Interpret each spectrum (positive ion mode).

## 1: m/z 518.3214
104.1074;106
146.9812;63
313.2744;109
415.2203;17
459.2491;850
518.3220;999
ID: Lipid LPC 16:0 (C24H50NO7P, [M+Na]+), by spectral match. (lysophosphatidylcholine). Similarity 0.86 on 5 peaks. RT = 1.6 min

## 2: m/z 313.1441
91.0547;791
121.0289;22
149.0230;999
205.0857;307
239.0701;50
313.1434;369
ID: Ion formula C19H21O4+; adduct and structure open. Class: Benzene and substituted derivatives. Confidence 1.00. RT = 1.0 min

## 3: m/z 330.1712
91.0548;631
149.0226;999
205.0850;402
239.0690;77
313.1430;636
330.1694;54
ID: Ion formula C19H24NO4+; adduct and structure open. Class: Benzene and substituted derivatives. Confidence 1.00. RT = 1.1 min

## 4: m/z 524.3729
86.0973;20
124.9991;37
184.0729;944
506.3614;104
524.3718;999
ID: Ion formula C26H55NO7P+; adduct and structure open. Class: Glycerophospholipids. Confidence 1.00. RT = 2.2 min

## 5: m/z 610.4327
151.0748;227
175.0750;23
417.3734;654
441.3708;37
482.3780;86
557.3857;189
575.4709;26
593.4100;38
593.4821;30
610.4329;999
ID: Ion C34H60NO8+, likely [M+NH4]+ of C34H56O8; structure open. Class: Prenol lipids. Confidence 1.00. RT = 3.0 min.
Possible structures for C34H56O8 [M+NH4]+ (probability): 0.19 Cc1c(OC2OC(C(=O)O)C(O)C(O)C2O)cc2c(c1C)OC(C)(CCCC(C)CCCC(C)CCCC(C)C)CC2 (in silico); 0.81 other

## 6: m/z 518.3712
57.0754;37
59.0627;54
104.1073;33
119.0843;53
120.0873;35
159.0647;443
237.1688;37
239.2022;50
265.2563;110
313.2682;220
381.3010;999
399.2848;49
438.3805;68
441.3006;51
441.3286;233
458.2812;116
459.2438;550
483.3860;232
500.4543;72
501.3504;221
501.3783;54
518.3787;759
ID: No annotation. RT = 3.3 min

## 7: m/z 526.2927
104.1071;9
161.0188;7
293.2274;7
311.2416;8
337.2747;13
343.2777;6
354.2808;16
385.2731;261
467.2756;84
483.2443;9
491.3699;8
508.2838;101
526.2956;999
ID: Level 3: LPE 22:6 | C27H44NO7P | [M+H]+. RT = 1.3 min

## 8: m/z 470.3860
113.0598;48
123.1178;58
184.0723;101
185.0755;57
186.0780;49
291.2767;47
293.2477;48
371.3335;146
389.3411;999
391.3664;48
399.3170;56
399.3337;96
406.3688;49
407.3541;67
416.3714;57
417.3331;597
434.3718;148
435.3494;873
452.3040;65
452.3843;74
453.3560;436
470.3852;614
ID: Ion formula C27H52NO5+; adduct and structure open. Confidence 0.94. RT = 1.1 min

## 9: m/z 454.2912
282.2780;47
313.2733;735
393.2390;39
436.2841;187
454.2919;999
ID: Lipid LPE 16:0 (C21H44NO7P, [M+H]+), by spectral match. Class: lysophosphatidylethanolamine. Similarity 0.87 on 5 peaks. RT = 1.6 min

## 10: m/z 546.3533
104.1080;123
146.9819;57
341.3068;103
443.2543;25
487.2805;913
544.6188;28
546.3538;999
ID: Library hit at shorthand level: LPC 18:0 | C26H54NO7P | [M+Na]+. Branching and the place of the chain on the backbone are not determined. (lysophosphatidylcholine). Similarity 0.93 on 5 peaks. RT = 2.4 min

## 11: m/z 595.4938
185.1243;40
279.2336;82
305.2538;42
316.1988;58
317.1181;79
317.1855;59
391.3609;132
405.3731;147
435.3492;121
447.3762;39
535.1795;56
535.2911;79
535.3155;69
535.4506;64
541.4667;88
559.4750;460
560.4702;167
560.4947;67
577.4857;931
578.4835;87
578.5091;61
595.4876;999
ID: Ion formula C36H67O6+; adduct and structure open. This ion alone may not settle the call. Confidence 0.94. RT = 2.3 min

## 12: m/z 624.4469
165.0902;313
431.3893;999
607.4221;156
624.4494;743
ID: Ion C35H62NO8+, likely [M+NH4]+ of C35H58O8; structure open. Class: Prenol lipids. Confidence 1.00. RT = 3.2 min.
Possible structures for C35H58O8 [M+NH4]+ (probability): 0.23 Cc1c(C)c2c(c(C)c1OC1OC(C(=O)O)C(O)C(O)C1O)CCC(C)(CCCC(C)CCCC(C)CCCC(C)C)O2 (in silico); 0.77 other

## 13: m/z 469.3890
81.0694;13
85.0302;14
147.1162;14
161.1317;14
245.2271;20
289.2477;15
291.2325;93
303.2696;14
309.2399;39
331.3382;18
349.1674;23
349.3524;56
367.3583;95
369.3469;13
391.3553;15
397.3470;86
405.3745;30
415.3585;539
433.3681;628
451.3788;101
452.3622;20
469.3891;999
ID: Ion C28H53O5+, likely [M+H]+ of C28H52O5; structure open. Confidence 0.87. RT = 1.5 min

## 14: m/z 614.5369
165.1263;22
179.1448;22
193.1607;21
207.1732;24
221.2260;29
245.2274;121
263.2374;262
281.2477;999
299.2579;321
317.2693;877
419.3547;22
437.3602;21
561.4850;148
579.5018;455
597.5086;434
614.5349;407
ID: Ion C36H72NO6+, likely [M+NH4]+ of C36H68O6; structure open. Confidence 0.91. RT = 2.9 min

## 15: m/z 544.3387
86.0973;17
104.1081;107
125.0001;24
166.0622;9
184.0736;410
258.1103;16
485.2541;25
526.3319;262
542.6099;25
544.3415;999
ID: lysophosphatidylcholine; LPC 20:4; C28H50NO7P; [M+H]+. RT = 1.3 min

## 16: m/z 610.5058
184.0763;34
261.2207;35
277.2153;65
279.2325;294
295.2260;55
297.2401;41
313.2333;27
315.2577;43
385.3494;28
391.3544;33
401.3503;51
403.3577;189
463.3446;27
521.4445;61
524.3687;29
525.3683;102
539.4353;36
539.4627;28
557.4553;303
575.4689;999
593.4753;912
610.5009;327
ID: Ion C36H68NO6+, likely [M+NH4]+ of C36H64O6; structure open. Confidence 0.97. RT = 2.4 min

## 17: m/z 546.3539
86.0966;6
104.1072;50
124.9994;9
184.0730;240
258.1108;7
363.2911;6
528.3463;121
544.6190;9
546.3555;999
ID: [M+H]+ of LPC 20:3, C28H52NO7P (rule-based lipid annotation). RT = 1.6 min

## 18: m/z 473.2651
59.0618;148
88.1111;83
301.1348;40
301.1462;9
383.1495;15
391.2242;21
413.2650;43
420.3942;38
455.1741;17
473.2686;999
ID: No confident match or formula. RT = 3.0 min

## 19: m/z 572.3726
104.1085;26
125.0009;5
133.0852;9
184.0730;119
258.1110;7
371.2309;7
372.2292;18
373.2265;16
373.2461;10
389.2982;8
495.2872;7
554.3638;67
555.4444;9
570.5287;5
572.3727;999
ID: lysophosphatidylcholine; LPC 22:4; C30H54NO7P; [M+H]+. RT = 1.9 min

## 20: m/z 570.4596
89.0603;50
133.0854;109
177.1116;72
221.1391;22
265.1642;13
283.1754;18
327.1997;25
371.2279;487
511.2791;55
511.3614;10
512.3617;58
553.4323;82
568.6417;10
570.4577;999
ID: Ion C29H64NO9+, likely [M+NH4]+ of C29H60O9; structure open. Class: Organooxygen compounds. Confidence 0.96. RT = 1.9 min.
Possible structures for C29H60O9 [M+NH4]+ (probability): 0.23 CCCCCCCCCCCC(C)OCCOCCOCCOCCOCCOCCOCCOCCO; 0.06 CCCCCCCCCCCCCOCCOCCOCCOCCOCCOCCOCCOCCO; 0.03 CCCCCCC(CCCCCC)OCCOCCOCCOCCOCCOCCOCCOCCO (in silico); 0.68 other

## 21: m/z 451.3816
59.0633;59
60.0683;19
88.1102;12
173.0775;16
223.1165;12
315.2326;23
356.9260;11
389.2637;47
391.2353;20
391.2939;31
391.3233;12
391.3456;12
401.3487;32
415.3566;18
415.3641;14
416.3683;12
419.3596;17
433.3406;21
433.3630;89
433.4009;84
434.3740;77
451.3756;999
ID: No confident match or formula. RT = 3.1 min

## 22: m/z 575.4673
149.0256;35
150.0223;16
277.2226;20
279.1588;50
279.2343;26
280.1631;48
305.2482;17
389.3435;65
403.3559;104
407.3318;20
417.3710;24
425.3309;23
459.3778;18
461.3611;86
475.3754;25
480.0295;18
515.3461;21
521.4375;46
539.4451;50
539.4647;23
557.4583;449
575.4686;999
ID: Ion formula C36H63O5+; adduct and structure open. This ion alone may not settle the call. Confidence 0.93. RT = 2.7 min

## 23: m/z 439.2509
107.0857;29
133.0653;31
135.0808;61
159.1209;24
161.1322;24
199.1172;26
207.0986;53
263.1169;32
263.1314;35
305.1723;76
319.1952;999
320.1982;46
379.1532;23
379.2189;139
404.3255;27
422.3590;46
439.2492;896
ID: Unknown. RT = 1.8 min

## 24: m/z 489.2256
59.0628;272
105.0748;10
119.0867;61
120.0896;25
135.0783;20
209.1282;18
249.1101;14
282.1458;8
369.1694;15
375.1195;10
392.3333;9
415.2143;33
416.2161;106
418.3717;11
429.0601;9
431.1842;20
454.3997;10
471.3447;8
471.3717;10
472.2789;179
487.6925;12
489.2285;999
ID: No annotation. RT = 1.3 min

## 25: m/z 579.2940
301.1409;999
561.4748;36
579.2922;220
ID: Ion formula C32H44NaO8+; adduct and structure open. Confidence 0.96. RT = 3.3 min

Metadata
Method: positive mode
Run type: pooled QC
Dataset: Metabolomics Workbench ST000753 - GNPS - Comparison of the metabolome and lipidome of wild type and mdx/mTR mice
MassIVE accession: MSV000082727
